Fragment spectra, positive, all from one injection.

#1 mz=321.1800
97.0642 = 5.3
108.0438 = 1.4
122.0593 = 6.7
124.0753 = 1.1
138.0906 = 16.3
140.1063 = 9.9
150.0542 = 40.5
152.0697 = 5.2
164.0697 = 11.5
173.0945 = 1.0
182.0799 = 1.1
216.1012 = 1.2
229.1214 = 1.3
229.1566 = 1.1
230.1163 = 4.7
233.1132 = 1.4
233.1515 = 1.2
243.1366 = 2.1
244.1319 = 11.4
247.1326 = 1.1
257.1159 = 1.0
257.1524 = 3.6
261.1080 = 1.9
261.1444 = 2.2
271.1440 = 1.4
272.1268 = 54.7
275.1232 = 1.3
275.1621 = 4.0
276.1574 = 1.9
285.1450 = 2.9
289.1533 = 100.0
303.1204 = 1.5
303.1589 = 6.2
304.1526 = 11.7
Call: The ion is C17H25N2O4+. Observed at 353 s.
Peak formulas, by exact mass: 97.0642 C6H9O+ | 122.0593 C7H8NO+ (C10H17NO3 lost) | 138.0906 C8H12NO+ (C9H13NO3 lost) | 140.1063 C8H14NO+ (C9H11NO3 lost) | 150.0542 C8H8NO2+ (C9H17NO2 lost) | 152.0697 C8H10NO2+ (C9H15NO2 lost) | 164.0697 C9H10NO2+ (C8H15NO2 lost) | 230.1163 C14H16NO2+ (C3H9NO2 lost) | 244.1319 C15H18NO2+ (C2H7NO2 lost) | 272.1268 C16H18NO3+ (CH7NO lost) | 289.1533 C16H21N2O3+ (CH4O lost) | 304.1526 C17H22NO4+ (NH3 lost)

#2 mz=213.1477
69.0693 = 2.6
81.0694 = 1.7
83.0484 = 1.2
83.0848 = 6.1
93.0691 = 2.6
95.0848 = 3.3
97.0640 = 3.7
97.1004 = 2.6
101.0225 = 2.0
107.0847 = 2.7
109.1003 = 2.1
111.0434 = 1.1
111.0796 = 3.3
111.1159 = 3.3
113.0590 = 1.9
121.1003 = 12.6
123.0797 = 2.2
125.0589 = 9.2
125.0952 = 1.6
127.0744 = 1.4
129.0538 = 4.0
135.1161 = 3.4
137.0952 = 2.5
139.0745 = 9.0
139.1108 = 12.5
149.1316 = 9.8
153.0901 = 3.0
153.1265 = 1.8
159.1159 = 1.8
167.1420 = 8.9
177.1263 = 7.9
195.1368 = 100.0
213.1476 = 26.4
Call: Likely formula C12H20O3 ([M+H]+, ion C12H21O3+). Observed at 451 s.
Ranked candidates for C12H20O3 [M+H]+: Alkyldihydropyrone C, CCC(C)CCC1CC(O)=C(C)C(=O)O1 18% | 5-hexyl-4-hydroxy-3,5-dimethylfuran-2-one, CCCCCCC1(C)OC(=O)C(C)=C1O 15% | Alkyldihydropyrone D, CC1=C(O)CC(CCCC(C)C)OC1=O 6% | CC1=CC(=O)CC(C(C)C(O)C(C)C)O1 4% | CCCC(C)C1OC(=O)C(C)=C(O)C1C (in silico) 4% | other 53%
Peak formulas, by exact mass: 83.0848 C6H11+ (C6H10O3 lost) | 121.1003 C9H13+ (C3H8O3 lost) | 125.0589 C7H9O2+ (C5H12O lost) | 139.0745 C8H11O2+ (C4H10O lost) | 139.1108 C9H15O+ (C3H6O2 lost) | 149.1316 C11H17+ (CH2O2 + H2O lost) | 167.1420 C11H19O+ (CH2O2 lost) | 177.1263 C12H17O+ (2 H2O lost) | 195.1368 C12H19O2+ (H2O lost) | 213.1476 C12H21O3+ precursor

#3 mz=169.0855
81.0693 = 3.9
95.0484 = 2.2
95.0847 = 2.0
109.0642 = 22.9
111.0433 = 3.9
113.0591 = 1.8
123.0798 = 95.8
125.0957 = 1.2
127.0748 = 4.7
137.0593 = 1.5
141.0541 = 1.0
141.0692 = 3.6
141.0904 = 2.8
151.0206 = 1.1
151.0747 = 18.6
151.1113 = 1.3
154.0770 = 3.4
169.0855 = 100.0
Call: Likely formula C9H12O3 ([M+H]+, ion C9H13O3+). Observed at 275 s.
Ranked candidates for C9H12O3 [M+H]+: 3-methyl-2-(3-oxobutyl)-2H-furan-5-one, CC(=O)CCC1OC(=O)C=C1C 11% | 3,5-dimethyl-5-(2-oxopropyl)furan-2-one, CC(=O)CC1(C)C=C(C)C(=O)O1 4% | 8-oxaspiro[4.5]decane-7,9-dione, O=C1CC2(CCCC2)CC(=O)O1 3% | other 82%
Peak formulas, by exact mass: 81.0693 C6H9+ (C3H4O3 lost) | 109.0642 C7H9O+ (C2H4O2 lost) | 111.0433 C6H7O2+ (C3H6O lost) | 123.0798 C8H11O+ (CH2O2 lost) | 127.0748 C7H11O2+ (C2H2O lost) | 151.0747 C9H11O2+ (H2O lost) | 169.0855 C9H13O3+ precursor

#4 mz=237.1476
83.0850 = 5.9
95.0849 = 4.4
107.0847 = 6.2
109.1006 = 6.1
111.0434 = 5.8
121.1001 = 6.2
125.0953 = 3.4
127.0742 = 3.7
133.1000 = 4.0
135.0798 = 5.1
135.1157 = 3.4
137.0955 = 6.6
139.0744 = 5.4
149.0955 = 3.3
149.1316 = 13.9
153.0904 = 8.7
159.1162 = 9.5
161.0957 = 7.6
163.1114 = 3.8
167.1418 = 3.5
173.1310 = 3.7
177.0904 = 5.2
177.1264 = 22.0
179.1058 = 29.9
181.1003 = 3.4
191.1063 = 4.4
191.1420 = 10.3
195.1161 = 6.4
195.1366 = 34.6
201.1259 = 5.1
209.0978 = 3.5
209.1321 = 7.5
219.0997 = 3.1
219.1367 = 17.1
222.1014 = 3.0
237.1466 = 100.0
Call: The ion is C14H21O3+. Observed at 433 s.
Peak formulas, by exact mass: 83.0850 C6H11+ (C8H10O3 lost) | 95.0849 C7H11+ (C7H10O3 lost) | 107.0847 C8H11+ (C6H10O3 lost) | 109.1006 C8H13+ (C6H8O3 lost) | 111.0434 C6H7O2+ (C8H14O lost) | 121.1001 C9H13+ (C5H8O3 lost) | 125.0953 C8H13O+ (C6H8O2 lost) | 127.0742 C7H11O2+ (C7H10O lost) | 133.1000 C10H13+ (C4H8O3 lost) | 135.0798 C9H11O+ (C5H10O2 lost) | 135.1157 C10H15+ (C4H6O3 lost) | 137.0955 C9H13O+ (C5H8O2 lost) | 139.0744 C8H11O2+ (C6H10O lost) | 149.0955 C10H13O+ (C4H8O2 lost) | 149.1316 C11H17+ (C3H4O3 lost) | 153.0904 C9H13O2+ (C5H8O lost) | 159.1162 C12H15+ (C2H6O3 lost) | 161.0957 C11H13O+ (C3H8O2 lost) | 163.1114 C11H15O+ (C3H6O2 lost) | 167.1418 C11H19O+ (C3H2O2 lost) | 173.1310 C13H17+ (CH2O2 + H2O lost) | 177.0904 C11H13O2+ (C3H8O lost) | 177.1264 C12H17O+ (C2H4O2 lost) | 179.1058 C11H15O2+ (C3H6O lost) | 191.1063 C12H15O2+ (C2H6O lost) | 191.1420 C13H19O+ (CH2O2 lost) | 195.1366 C12H19O2+ (C2H2O lost) | 201.1259 C14H17O+ (2 H2O lost) | 219.1367 C14H19O2+ (H2O lost) | 237.1466 C14H21O3+ precursor

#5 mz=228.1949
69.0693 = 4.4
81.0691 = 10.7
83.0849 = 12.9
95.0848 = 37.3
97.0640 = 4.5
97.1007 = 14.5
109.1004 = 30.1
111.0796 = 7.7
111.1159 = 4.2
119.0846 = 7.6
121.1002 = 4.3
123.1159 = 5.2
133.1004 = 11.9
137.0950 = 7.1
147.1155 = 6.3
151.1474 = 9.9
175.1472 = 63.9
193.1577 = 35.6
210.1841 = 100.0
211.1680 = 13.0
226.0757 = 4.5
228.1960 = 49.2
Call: The ion is C13H26NO2+. Class: Fatty Acyls. Observed at 434 s.
Peak formulas, by exact mass: 69.0693 C5H9+ (C8H17NO2 lost) | 81.0691 C6H9+ (C7H17NO2 lost) | 83.0849 C6H11+ (C7H15NO2 lost) | 95.0848 C7H11+ (C6H15NO2 lost) | 97.0640 C6H9O+ (C7H17NO lost) | 97.1007 C7H13+ (C6H13NO2 lost) | 109.1004 C8H13+ (C5H13NO2 lost) | 111.0796 C7H11O+ (C6H15NO lost) | 111.1159 C8H15+ (C5H11NO2 lost) | 119.0846 C9H11+ (C4H15NO2 lost) | 121.1002 C9H13+ (C4H13NO2 lost) | 123.1159 C9H15+ (C4H11NO2 lost) | 133.1004 C10H13+ (C3H13NO2 lost) | 147.1155 C11H15+ (C2H11NO2 lost) | 151.1474 C11H19+ (C2H7NO2 lost) | 175.1472 C13H19+ (2 H2O + NH3 lost) | 193.1577 C13H21O+ (H2O + NH3 lost) | 210.1841 C13H24NO+ (H2O lost) | 211.1680 C13H23O2+ (NH3 lost) | 228.1960 C13H26NO2+ precursor

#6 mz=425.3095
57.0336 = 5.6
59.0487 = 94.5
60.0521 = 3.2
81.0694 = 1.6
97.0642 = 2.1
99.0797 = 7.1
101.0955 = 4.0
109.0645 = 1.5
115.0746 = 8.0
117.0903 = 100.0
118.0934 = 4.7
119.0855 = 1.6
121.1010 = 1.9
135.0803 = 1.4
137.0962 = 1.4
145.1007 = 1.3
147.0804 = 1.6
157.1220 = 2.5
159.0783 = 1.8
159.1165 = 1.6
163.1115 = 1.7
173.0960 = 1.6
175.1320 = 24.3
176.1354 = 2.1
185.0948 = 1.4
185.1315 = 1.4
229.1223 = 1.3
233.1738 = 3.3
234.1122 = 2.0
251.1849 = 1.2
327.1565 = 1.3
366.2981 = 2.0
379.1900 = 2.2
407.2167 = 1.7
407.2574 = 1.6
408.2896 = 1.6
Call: Level 2: PPG (7) | C21H44O8 | [M+H]+ | CC(O)COC(C)COC(C)COC(C)COC(C)COC(C)COC(C)CO. Observed at 385 s.
Peak formulas, by exact mass: 57.0336 C3H5O+ | 59.0487 C3H7O+ | 97.0642 C6H9O+ | 99.0797 C6H11O+ | 101.0955 C6H13O+ | 117.0903 C6H13O2+ | 157.1220 C9H17O2+ | 175.1320 C9H19O3+ | 233.1738 C12H25O4+ (C9H20O4 lost)

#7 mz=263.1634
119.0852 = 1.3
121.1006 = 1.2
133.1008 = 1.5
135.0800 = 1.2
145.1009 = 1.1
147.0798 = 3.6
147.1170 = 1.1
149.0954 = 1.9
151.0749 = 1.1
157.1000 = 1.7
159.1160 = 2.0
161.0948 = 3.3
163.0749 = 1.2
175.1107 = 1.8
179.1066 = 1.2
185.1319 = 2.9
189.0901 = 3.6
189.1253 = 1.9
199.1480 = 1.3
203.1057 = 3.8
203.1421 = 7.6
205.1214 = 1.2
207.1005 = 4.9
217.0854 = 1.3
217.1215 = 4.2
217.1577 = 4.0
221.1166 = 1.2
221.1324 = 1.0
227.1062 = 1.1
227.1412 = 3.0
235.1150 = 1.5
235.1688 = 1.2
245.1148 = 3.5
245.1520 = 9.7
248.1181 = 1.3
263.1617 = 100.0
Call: Likely formula C16H22O3 ([M+H]+, ion C16H23O3+). Observed at 399 s.
Peak formulas, by exact mass: 119.0852 C9H11+ (C7H12O3 lost) | 121.1006 C9H13+ (C7H10O3 lost) | 133.1008 C10H13+ (C6H10O3 lost) | 135.0800 C9H11O+ (C7H12O2 lost) | 145.1009 C11H13+ (C5H10O3 lost) | 147.0798 C10H11O+ (C6H12O2 lost) | 149.0954 C10H13O+ (C6H10O2 lost) | 151.0749 C9H11O2+ (C7H12O lost) | 157.1000 C12H13+ (C4H10O3 lost) | 159.1160 C12H15+ (C4H8O3 lost) | 161.0948 C11H13O+ (C5H10O2 lost) | 163.0749 C10H11O2+ (C6H12O lost) | 175.1107 C12H15O+ (C4H8O2 lost) | 185.1319 C14H17+ (C2H6O3 lost) | 189.0901 C12H13O2+ (C4H10O lost) | 203.1057 C13H15O2+ (C3H8O lost) | 203.1421 C14H19O+ (C2H4O2 lost) | 205.1214 C13H17O2+ (C3H6O lost) | 207.1005 C12H15O3+ (C4H8 lost) | 217.1215 C14H17O2+ (C2H6O lost) | 217.1577 C15H21O+ (CH2O2 lost) | 221.1166 C13H17O3+ (C3H6 lost) | 227.1412 C16H19O+ (2 H2O lost) | 235.1688 C15H23O2+ (CO lost) | 245.1520 C16H21O2+ (H2O lost) | 263.1617 C16H23O3+ precursor

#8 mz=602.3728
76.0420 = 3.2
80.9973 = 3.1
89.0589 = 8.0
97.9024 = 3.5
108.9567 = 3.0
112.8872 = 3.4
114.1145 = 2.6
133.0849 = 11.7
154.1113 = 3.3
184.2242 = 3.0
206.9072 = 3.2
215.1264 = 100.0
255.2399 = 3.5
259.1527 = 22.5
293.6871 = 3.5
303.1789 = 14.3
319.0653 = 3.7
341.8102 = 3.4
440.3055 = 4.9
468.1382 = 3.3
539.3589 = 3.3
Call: Likely formula C27H52O13 ([M+NH4]+, ion C27H56NO13+). Observed at 360 s.
Ranked candidates for C27H52O13 [M+NH4]+: O=C(O)CCCCCCCC(=O)OCCOCCOCCOCCOCCOCCOCCOCCOCCO (in silico) 15% | O=C(CCCCCCCC(=O)OCCOCCOCCOCCOCCO)OCCOCCOCCOCCO (in silico) 7% | other 78%
Peak formulas, by exact mass: 89.0589 C4H9O2+ | 133.0849 C6H13O3+ | 215.1264 C11H19O4+ | 259.1527 C13H23O5+ | 303.1789 C15H27O6+

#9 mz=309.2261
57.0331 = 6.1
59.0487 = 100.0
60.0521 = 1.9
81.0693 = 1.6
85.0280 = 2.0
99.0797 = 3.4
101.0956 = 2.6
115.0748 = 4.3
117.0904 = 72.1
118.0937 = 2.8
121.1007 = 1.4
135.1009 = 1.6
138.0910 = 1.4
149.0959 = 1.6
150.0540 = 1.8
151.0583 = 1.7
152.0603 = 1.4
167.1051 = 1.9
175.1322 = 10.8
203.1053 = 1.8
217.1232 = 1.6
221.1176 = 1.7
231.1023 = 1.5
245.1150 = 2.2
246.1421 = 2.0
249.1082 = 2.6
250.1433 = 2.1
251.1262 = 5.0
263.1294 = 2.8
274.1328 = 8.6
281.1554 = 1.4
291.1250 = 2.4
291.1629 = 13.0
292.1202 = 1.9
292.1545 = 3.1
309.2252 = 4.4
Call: Likely formula C15H32O6 ([M+H]+, ion C15H33O6+). Class: Organooxygen compounds. Observed at 299 s.
Ranked candidates for C15H32O6 [M+H]+: PPG (5), CC(O)COC(C)COC(C)COC(C)COC(C)CO 30% | CC(O)COCC(C)OC(C)COCC(C)OC(C)CO 4% | CC(O)COC(C)COCC(C)OCC(C)OCC(C)O 4% | other 62%
Peak formulas, by exact mass: 57.0331 C3H5O+ | 59.0487 C3H7O+ | 115.0748 C6H11O2+ (C9H22O4 lost) | 117.0904 C6H13O2+ (C9H20O4 lost) | 175.1322 C9H19O3+ (C6H14O3 lost) | 309.2252 C15H33O6+ precursor

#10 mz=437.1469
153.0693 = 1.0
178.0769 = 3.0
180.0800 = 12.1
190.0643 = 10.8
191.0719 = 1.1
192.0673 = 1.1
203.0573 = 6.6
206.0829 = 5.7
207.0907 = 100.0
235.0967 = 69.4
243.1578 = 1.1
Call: [M+H]+, C22H21ClN6O2, CCCCc1nc(Cl)c(C(=O)O)n1Cc1ccc(-c2ccccc2-c2nn[nH]n2)cc1, Losartan carboxylic acid [level 2]. (Benzenoids / Benzene and substituted derivatives). Observed at 451 s.
Peak formulas, by exact mass: 153.0693 C12H9+ | 180.0800 C13H10N+ | 190.0643 C14H8N+ | 203.0573 C8H12ClN2O2+ (piece *n1c(CCCC)nc(Cl)c1C(=O)O) | 207.0907 C14H11N2+ | 235.0967 C14H11N4+ (piece *Cc1ccc(-c2ccccc2-c2nn[nH]n2)cc1)

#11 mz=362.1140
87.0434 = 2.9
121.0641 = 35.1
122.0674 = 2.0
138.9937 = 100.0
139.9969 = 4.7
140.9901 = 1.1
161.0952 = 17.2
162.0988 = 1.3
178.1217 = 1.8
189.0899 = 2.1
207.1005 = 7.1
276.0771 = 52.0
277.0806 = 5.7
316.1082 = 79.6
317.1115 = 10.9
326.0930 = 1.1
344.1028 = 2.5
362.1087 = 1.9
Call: bezafibrate, C19H20ClNO4, [M+H]+, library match (level 2). SMILES CC(C)(Oc1ccc(CCNC(=O)c2ccc(Cl)cc2)cc1)C(=O)O Stereochemistry is not determined. Belongs to Benzenoids / Benzene and substituted derivatives. Observed at 456 s.
Peak formulas, by exact mass: 87.0434 C4H7O2+ (piece *C(C)(C)C(=O)O) | 121.0641 C8H9O+ | 138.9937 C7H4ClO+ (piece *C(=O)c1ccc(Cl)cc1) | 161.0952 C11H13O+ | 189.0899 C12H13O2+ (C7H8ClNO2 lost) | 207.1005 C12H15O3+ (piece *CCc1ccc(OC(C)(C)C(=O)O)cc1) | 276.0771 C15H15ClNO2+ (piece *Oc1ccc(CCNC(=O)c2ccc(Cl)cc2)cc1) | 316.1082 C18H19ClNO2+ (CH2O2 lost) | 344.1028 C19H19ClNO3+ (H2O lost)

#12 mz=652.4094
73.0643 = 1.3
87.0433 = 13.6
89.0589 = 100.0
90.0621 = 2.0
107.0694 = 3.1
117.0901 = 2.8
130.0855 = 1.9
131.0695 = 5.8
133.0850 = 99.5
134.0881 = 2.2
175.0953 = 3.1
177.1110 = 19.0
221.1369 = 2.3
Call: [M+NH4]+ of C28H58O15. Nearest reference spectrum HO-PEG14-OH, OCCOCCOCCOCCOCCOCCOCCOCCOCCOCCOCCOCCOCCOCCO; the fit is partial, so an isomer is as likely. Observed at 257 s.
Peak formulas, by exact mass: 73.0643 C4H9O+ | 87.0433 C4H7O2+ | 89.0589 C4H9O2+ | 117.0901 C6H13O2+ | 131.0695 C6H11O3+ | 133.0850 C6H13O3+ | 175.0953 C8H15O4+ | 177.1110 C8H17O4+ | 221.1369 C10H21O5+

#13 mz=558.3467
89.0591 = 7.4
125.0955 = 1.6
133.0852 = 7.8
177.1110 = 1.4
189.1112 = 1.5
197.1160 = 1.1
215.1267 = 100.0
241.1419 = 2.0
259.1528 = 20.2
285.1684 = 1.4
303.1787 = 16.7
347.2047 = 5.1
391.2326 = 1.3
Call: Likely formula C25H48O12 ([M+NH4]+, ion C25H52NO12+). Observed at 355 s.
Ranked candidates for C25H48O12 [M+NH4]+: O=C(O)CCCCCCCC(=O)OCCOCCOCCOCCOCCOCCOCCOCCO (in silico) 13% | O=C(CCCCCCCC(=O)OCCOCCOCCOCCO)OCCOCCOCCOCCO (in silico) 9% | other 78%
Peak formulas, by exact mass: 89.0591 C4H9O2+ | 133.0852 C6H13O3+ | 215.1267 C11H19O4+ | 259.1528 C13H23O5+ | 303.1787 C15H27O6+

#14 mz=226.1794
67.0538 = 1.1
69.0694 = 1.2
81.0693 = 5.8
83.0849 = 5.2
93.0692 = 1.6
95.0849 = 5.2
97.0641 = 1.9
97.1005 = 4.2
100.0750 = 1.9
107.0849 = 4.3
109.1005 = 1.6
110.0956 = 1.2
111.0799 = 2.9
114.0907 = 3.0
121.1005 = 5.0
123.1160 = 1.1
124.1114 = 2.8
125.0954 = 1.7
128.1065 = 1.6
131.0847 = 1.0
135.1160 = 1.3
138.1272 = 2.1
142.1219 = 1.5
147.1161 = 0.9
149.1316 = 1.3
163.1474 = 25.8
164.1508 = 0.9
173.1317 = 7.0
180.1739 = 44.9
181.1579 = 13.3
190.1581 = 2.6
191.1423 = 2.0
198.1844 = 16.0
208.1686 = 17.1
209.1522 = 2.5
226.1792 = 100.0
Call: The ion is C13H24NO2+. Observed at 384 s.
Peak formulas, by exact mass: 81.0693 C6H9+ (C7H15NO2 lost) | 83.0849 C6H11+ (C7H13NO2 lost) | 95.0849 C7H11+ (C6H13NO2 lost) | 97.0641 C6H9O+ (C7H15NO lost) | 97.1005 C7H13+ (C6H11NO2 lost) | 100.0750 C5H10NO+ (C8H14O lost) | 107.0849 C8H11+ (C5H13NO2 lost) | 111.0799 C7H11O+ (C6H13NO lost) | 114.0907 C6H12NO+ (C7H12O lost) | 121.1005 C9H13+ (C4H11NO2 lost) | 124.1114 C8H14N+ (C5H10O2 lost) | 138.1272 C9H16N+ (C4H8O2 lost) | 163.1474 C12H19+ (CH5NO2 lost) | 173.1317 C13H17+ (2 H2O + NH3 lost) | 180.1739 C12H22N+ (CH2O2 lost) | 181.1579 C12H21O+ (CH3NO lost) | 190.1581 C13H20N+ (2 H2O lost) | 191.1423 C13H19O+ (H2O + NH3 lost) | 198.1844 C12H24NO+ (CO lost) | 208.1686 C13H22NO+ (H2O lost) | 209.1522 C13H21O2+ (NH3 lost) | 226.1792 C13H24NO2+ precursor

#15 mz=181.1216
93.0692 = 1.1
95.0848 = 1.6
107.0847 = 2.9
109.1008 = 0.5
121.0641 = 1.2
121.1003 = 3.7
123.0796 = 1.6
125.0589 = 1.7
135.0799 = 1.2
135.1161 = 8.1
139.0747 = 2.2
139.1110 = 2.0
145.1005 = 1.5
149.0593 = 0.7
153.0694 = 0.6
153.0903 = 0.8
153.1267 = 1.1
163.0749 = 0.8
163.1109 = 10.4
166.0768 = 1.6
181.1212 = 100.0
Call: Tentative: Dihydroactinidiolide (C11H16O2, [M+H]+), CC1(C)CCCC2(C)OC(=O)C=C12, or a close isomer. Observed at 411 s.
Peak formulas, by exact mass: 93.0692 C7H9+ (C4H8O2 lost) | 95.0848 C7H11+ (C4H6O2 lost) | 107.0847 C8H11+ (C3H6O2 lost) | 109.1008 C8H13+ (C3H4O2 lost) | 121.1003 C9H13+ (C2H4O2 lost) | 123.0796 C8H11O+ (C3H6O lost) | 125.0589 C7H9O2+ (C4H8 lost) | 135.1161 C10H15+ (CH2O2 lost) | 139.0747 C8H11O2+ (C3H6 lost) | 145.1005 C11H13+ (2 H2O lost) | 153.1267 C10H17O+ (CO lost) | 163.1109 C11H15O+ (H2O lost) | 181.1212 C11H17O2+ precursor

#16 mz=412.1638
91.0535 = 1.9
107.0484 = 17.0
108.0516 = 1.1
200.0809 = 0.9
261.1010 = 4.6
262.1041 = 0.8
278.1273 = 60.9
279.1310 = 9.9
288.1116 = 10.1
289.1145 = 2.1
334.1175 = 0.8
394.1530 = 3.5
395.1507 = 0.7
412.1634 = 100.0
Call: Level 2: Coelenteramide | C25H21N3O3 | [M+H]+ | OC(Cc1ccc(O)cc1)=Nc1ncc(-c2ccc(O)cc2)nc1Cc1ccccc1. Observed at 410 s.
Peak formulas, by exact mass: 91.0535 C7H7+ benzyl/tropylium | 107.0484 C7H7O+ hydroxybenzyl | 200.0809 C11H10N3O+ | 261.1010 C17H13N2O+ (piece *c1ncc(-c2ccc(O)cc2)nc1Cc1ccccc1) | 278.1273 C17H16N3O+ (C8H6O2 lost) | 288.1116 C18H14N3O+ (C7H8O2 lost) | 334.1175 C19H16N3O3+ (piece *Cc1nc(-c2ccc(O)cc2)cnc1N=C(O)Cc1ccc(O)cc1) | 394.1530 C25H20N3O2+ (H2O lost) | 412.1634 C25H22N3O3+ precursor

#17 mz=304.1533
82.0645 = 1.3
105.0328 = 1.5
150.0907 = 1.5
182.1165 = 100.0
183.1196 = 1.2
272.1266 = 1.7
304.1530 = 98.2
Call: Cocaine, C17H21NO4, [M+H]+, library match (level 2). SMILES COC(=O)C1C(OC(=O)c2ccccc2)CC2CCC1N2C Stereochemistry is not determined. Belongs to Benzene and substituted derivatives. Observed at 252 s.
Peak formulas, by exact mass: 82.0645 C5H8N+ | 105.0328 C7H5O+ benzoyl | 150.0907 C9H12NO+ (C8H10O3 lost) | 182.1165 C10H16NO2+ (piece *C1CC2CCC(C1C(=O)OC)N2C) | 272.1266 C16H18NO3+ (CH4O lost) | 304.1530 C17H22NO4+ precursor

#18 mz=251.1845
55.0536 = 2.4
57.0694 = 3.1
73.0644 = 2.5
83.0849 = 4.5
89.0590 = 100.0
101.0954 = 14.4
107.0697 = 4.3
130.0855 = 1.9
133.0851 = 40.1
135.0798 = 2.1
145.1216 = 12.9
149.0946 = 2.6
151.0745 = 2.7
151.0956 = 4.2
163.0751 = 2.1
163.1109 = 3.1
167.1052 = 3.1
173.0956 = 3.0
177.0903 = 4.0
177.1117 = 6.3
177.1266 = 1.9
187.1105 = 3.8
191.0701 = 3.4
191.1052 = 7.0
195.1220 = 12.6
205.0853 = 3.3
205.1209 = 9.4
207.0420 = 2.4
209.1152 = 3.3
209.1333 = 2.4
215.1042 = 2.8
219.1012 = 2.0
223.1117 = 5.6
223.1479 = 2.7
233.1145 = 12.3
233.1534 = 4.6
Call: Formula C12H26O5, ion [M+H]+. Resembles Tetraethyleneglycol monobutyl ether (CCCCOCCOCCOCCOCCO) but not peak for peak; possibly an isomer. Observed at 307 s.
Peak formulas, by exact mass: 55.0536 C4H7+ (C8H20O5 lost) | 57.0694 C4H9+ (C8H18O5 lost) | 73.0644 C4H9O+ (C8H18O4 lost) | 83.0849 C6H11+ (C6H16O5 lost) | 89.0590 C4H9O2+ (C8H18O3 lost) | 101.0954 C6H13O+ (C6H14O4 lost) | 107.0697 C4H11O3+ (C8H16O2 lost) | 133.0851 C6H13O3+ (C6H14O2 lost) | 145.1216 C8H17O2+ (C4H10O3 lost) | 151.0956 C6H15O4+ (C6H12O lost) | 177.1117 C8H17O4+ (C4H10O lost) | 195.1220 C8H19O5+ (C4H8 lost)

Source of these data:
Source given for the study: environmental samples
Mass spectrometer: LTQ Orbitrap Elite
Material: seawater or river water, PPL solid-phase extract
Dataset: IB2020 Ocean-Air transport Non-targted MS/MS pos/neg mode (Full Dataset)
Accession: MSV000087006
